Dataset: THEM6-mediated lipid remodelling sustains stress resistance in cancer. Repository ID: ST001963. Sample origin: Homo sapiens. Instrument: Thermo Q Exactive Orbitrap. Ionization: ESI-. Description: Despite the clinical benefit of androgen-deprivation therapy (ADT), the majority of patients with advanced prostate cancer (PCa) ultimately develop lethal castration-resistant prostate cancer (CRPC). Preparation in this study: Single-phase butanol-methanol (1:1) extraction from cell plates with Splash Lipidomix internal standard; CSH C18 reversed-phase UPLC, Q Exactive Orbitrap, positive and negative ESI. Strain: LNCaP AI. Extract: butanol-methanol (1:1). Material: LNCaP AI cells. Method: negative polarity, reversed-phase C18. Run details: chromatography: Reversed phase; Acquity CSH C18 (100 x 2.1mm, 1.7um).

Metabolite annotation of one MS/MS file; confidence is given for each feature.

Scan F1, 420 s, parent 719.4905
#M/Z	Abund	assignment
55.9450	65
152.9958	95	C3H6O5P-
217.8100	90
227.2014	129	C14H27O2-
253.2175	886	C16H29O2-
255.2334	999	C16H31O2-
281.2488	297	C18H33O2-
719.4941	397	C38H72O10P- (precursor)
ID: [M-H]- of PG 16:0_16:1, C38H73O10P (rule-based lipid annotation). Double-bond positions are not determined.

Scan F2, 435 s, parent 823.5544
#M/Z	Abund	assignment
79.8967	34
252.0600	41
279.2330	175	C18H31O2-
281.2489	358	C18H33O2-
305.2494	845	C20H33O2-
307.2653	999	C20H35O2-
331.2645	268	C22H35O2-
333.2797	99	C22H37O2-
342.9610	46
353.7289	41
446.3903	45
499.0428	43
737.7597	56
820.3896	50
823.5467	270	C46H80O10P- (precursor)
ID: C46H80O10P-; most likely C46H81O10P as [M-H]-. No structure assigned. Class: Glycerophospholipids.

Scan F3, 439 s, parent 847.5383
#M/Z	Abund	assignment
63.9173	107
70.0545	121
130.9486	136
152.9969	210	C3H6O5P-
241.0117	597	C6H10O8P-
267.2334	304	C17H31O2-
281.2489	153	C18H33O2-
285.1781	170
293.2480	206	C19H33O2-
305.2499	281	C20H33O2-
465.0937	160
465.3826	181
667.4077	167
847.5392	999	C44H80O13P- (precursor)
ID: Head-group and chain ions give phosphatidylinositol: PI 17:1_18:1, C44H81O13P, [M-H]-.

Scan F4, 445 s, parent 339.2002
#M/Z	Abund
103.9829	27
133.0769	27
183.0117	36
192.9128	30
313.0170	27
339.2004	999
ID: Not annotated.

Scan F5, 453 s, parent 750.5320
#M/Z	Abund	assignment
78.9588	74	O3P-
168.0434	129	C4H11NO4P-
169.0471	43
224.0692	23
227.2020	999	C14H27O2-
255.2335	958	C16H31O2-
689.5562	88
690.5231	239
ID: C39H77NO10P-; most likely C38H76NO8P as [M+HCOO]-. No structure assigned. Class: Glycerophospholipids.

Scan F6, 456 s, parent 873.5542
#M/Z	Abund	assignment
78.9587	88	O3P-
96.9696	67	H2O4P-
152.9962	155	C3H6O5P-
171.9463	72
241.0114	699	C6H10O8P-
255.2337	839	C16H31O2-
281.2502	350	C18H33O2-
319.2636	728	C21H35O2-
656.8126	92
814.8088	92
873.5576	999	C46H82O13P- (precursor)
ID: PI 16:0_21:3, C46H83O13P, [M-H]-; phosphatidylinositol by its class-specific fragments.

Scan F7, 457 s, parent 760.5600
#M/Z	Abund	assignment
59.0131	200	C2H3O2-
71.0135	208	C3H3O2-
89.0244	999	C3H5O3-
101.0244	695	C4H5O3-
104.0902	162
113.0241	196	C5H5O3-
119.0350	880	C4H7O4-
143.0318	184
148.8811	196
203.9821	174
225.9575	213
253.2176	277	C16H29O2-
269.2495	254	C17H33O2-
281.2496	361	C18H33O2-
534.4890	324	C34H64NO3-
548.7994	185
552.5032	215
714.5548	959	C40H76NO9- (CH2O2 lost)
ID: Ion formula C41H78NO11-; adduct and structure open.

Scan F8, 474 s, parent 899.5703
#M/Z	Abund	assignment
78.9589	249	O3P-
96.9697	999	H2O4P-
110.9518	26
152.9964	66	C3H6O5P-
176.9367	49
241.0122	174	C6H10O8P-
295.2644	267	C19H35O2-
305.2481	237	C20H33O2-
413.8179	31
593.3144	40
689.5648	59	C43H78O4P-
717.0493	35
749.1001	34
801.5610	191
806.5025	36
899.5726	380	C48H84O13P- (precursor)
ID: Lipid: PI 19:1_20:3 (C48H85O13P, [M-H]-).

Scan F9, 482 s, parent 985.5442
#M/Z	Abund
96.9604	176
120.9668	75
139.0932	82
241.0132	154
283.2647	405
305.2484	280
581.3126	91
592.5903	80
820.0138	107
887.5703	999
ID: No confident match or formula.

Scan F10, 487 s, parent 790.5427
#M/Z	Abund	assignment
71.9592	47
78.9587	54	O3P-
82.1151	40
96.9697	37
106.9337	46
140.0121	50	C2H7NO4P-
241.2172	172	C15H29O2-
253.2190	225
267.2327	52	C17H31O2-
269.2489	62	C17H33O2-
281.2488	879	C18H33O2-
329.2492	999	C22H33O2-
330.2529	47
730.5392	84
ID: Lipid: PE 18:1_22:5 (C45H78NO8P, [M-H]-).

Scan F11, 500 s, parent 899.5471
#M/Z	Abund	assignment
96.9604	158
262.7777	144
281.2479	999	C18H33O2-
309.2804	855	C20H37O2-
423.7172	135
549.1157	181
801.5686	225	C45H82ClO9- (H3PO4 lost)
ID: [M+Cl]- of PI 36:1, C45H85O13P. Another ion of the same compound would help confirm this.

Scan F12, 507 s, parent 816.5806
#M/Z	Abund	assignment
65.8976	47
78.9588	43	O3P-
96.9697	210	H2O4P-
111.1351	43
190.0628	44
211.9161	47
224.0696	63	C7H15NO5P-
253.2179	264	C16H29O2-
255.2337	313	C16H31O2-
267.2339	762	C17H31O2-
269.2490	59	C17H33O2-
279.2340	204	C18H31O2-
281.2490	999	C18H33O2-
293.2499	444	C19H33O2-
398.6679	51
415.1759	47
506.7874	53
756.5553	414	C42H79NO8P- (C2H4O2 lost)
ID: Fragments are those of a phosphatidylcholine. Mass fits PC 35:2, C43H82NO8P, as [M+HCOO]-. Only the total of carbons and double bonds is known.

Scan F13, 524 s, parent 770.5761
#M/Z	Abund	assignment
251.9661	21
281.2491	999	C18H33O2-
282.2526	34
506.3238	26
770.5759	30	C43H81NO8P- (precursor)
ID: C43H81NO8P-; most likely C43H82NO8P as [M-H]-. No structure assigned. Class: Glycerophospholipids.

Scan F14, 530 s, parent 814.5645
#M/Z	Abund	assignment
78.9588	456	O3P-
96.9697	83	H2O4P-
152.9960	999	C3H6O5P-
253.2173	193	C16H29O2-
255.2334	275	C16H31O2-
281.2491	747	C18H33O2-
283.2646	796	C18H35O2-
305.2498	118	C20H33O2-
307.2648	244	C20H35O2-
309.2803	765	C20H37O2-
337.3117	509	C22H41O2-
419.2575	256	C21H40O6P-
437.2695	108
445.2729	226	C23H42O6P-
463.2835	85	C23H44O7P-
473.3060	182	C25H46O6P-
716.5267	125	C39H75NO8P- (C5H6O2 lost)
727.5315	555	C41H76O8P- (C3H5NO2 lost)
ID: Lipid: PS 18:1_20:1 (C44H82NO10P, [M-H]-). Chain lengths come from the fragments; sn-positions and double-bond positions are open.

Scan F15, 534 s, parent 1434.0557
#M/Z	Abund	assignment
253.2157	20
255.2332	356	C16H31O2-
281.2490	999	C18H33O2-
452.2761	40
549.3456	22
716.5258	443
794.2830	21
1146.5160	24
ID: Ion formula C78H151N2O16P2-; adduct and structure open. Class: Glycerophospholipids. Another ion of the same compound would help confirm this.

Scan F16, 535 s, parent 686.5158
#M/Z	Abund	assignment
253.2163	331
267.2336	999	C17H31O2-
281.2490	410	C18H33O2-
436.2873	83
555.7057	77
684.7814	78
686.5125	105	C38H73NO7P- (precursor)
ID: C38H73NO7P-; most likely C38H74NO7P as [M-H]-. No structure assigned. Class: Glycerophospholipids.

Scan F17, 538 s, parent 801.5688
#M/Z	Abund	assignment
119.0450	46
152.9969	62	C3H6O5P-
241.0400	38
281.2497	42	C18H33O2-
283.2643	329	C18H35O2-
307.2650	999	C20H35O2-
448.3745	42
486.1776	47
536.2751	53
801.5761	309
ID: Fragments are those of a phosphatidylglycerol (or its isomer BMP). Mass fits PG 18:0_20:2, C44H83O10P, as [M-H]-.

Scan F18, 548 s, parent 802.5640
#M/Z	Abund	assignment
78.9587	256	O3P-
152.9959	823	C3H6O5P-
264.7188	70
267.9099	65
281.2482	321	C18H33O2-
283.2650	999	C18H35O2-
295.2636	276	C19H35O2-
297.2804	618	C19H37O2-
315.9133	86
364.9309	78
419.2570	316	C21H40O6P-
433.2739	316
437.2690	86
573.0226	77
715.5383	585
723.3494	75
ID: C43H81NO10P-; most likely C43H82NO10P as [M-H]-. No structure assigned. Class: Glycerophospholipids.

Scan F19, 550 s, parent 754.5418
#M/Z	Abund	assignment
67.0209	45
74.0571	37
76.9848	46
162.1876	52
192.0864	49
269.2496	285	C17H33O2-
283.2646	487	C18H35O2-
291.2337	999	C19H31O2-
301.8170	49
305.2493	977	C20H33O2-
306.2531	57
397.7022	47
465.3988	50
527.6068	54
720.9517	64
754.5438	73	C42H77NO8P- (precursor)
ID: C42H77NO8P-; most likely C42H78NO8P as [M-H]-. No structure assigned. Class: Glycerophospholipids.

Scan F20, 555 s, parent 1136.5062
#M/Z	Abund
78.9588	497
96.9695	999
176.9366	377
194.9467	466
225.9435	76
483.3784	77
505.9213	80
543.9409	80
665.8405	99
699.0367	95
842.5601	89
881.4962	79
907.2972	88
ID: Unassigned.

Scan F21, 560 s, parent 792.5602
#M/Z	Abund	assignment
58.9692	54
63.9744	59
74.0682	54
78.9587	68	O3P-
86.8969	59
204.8803	62
255.2329	150	C16H31O2-
256.2356	131
281.2489	730	C18H33O2-
282.2534	717
283.2652	839	C18H35O2-
285.2589	149	C21H33-
329.2495	999	C22H33O2-
664.9943	71
732.5865	262
ID: C45H79NO8P-; most likely C45H80NO8P as [M-H]-. No structure assigned. Class: Glycerophospholipids.

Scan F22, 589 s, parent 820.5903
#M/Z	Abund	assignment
87.0836	50
269.2509	66
303.2331	999	C20H31O2-
305.2498	224	C20H33O2-
333.2815	265	C22H37O2-
337.3118	557	C22H41O2-
394.0200	64
534.3595	77	C27H53NO7P-
ID: C47H83NO8P-; most likely C47H84NO8P as [M-H]-. No structure assigned. Class: Glycerophospholipids.

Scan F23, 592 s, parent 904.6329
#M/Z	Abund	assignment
78.9588	298	O3P-
96.9698	999	H2O4P-
138.0941	57
205.0751	68
425.6693	74
801.8969	80
ID: Ion formula C48H91NO12P-; adduct and structure open. Another ion of the same compound would help confirm this.

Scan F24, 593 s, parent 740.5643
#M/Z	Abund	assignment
61.9934	94
148.8562	130
217.7655	120
232.8796	129
236.1592	115
281.2487	999	C18H33O2-
295.2643	562	C19H35O2-
307.2639	571	C20H35O2-
ID: C42H79NO7P-; most likely C42H80NO7P as [M-H]-. No structure assigned. Class: Glycerophospholipids.

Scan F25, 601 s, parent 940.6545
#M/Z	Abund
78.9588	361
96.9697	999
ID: Unknown.

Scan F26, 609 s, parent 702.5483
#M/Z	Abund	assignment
255.2335	999	C16H31O2-
464.3141	57	C23H47NO6P-
702.5483	88	C39H77NO7P- (precursor)
ID: Ion formula C39H77NO7P-; adduct and structure open. Class: Glycerophospholipids.

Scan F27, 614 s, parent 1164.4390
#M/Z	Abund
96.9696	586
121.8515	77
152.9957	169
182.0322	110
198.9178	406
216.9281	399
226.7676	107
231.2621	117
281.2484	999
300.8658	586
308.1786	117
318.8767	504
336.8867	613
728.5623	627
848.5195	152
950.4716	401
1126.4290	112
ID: No confident match or formula.

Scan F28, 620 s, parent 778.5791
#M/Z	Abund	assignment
59.0133	25
65.9219	26
96.9693	34
126.0944	29
181.0321	27
203.0651	32
262.7231	35
287.2756	112	C21H35-
331.2650	999	C22H35O2-
365.2166	40
371.7466	36
388.1993	33
464.3168	212	C23H47NO6P-
514.6943	33
578.3190	30
732.7913	39
778.5753	122	C45H81NO7P- (precursor)
ID: C45H81NO7P-; most likely C45H82NO7P as [M-H]-. No structure assigned. Class: Glycerophospholipids.

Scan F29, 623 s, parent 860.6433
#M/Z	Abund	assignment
78.9589	179	O3P-
168.0437	388	C4H11NO4P-
255.2338	359	C16H31O2-
281.2487	242	C18H33O2-
283.2645	659	C18H35O2-
309.2799	999	C20H37O2-
333.6937	183
337.3104	265	C22H41O2-
800.6356	788
ID: Ion formula C47H91NO10P-; adduct and structure open. Class: Glycerophospholipids.
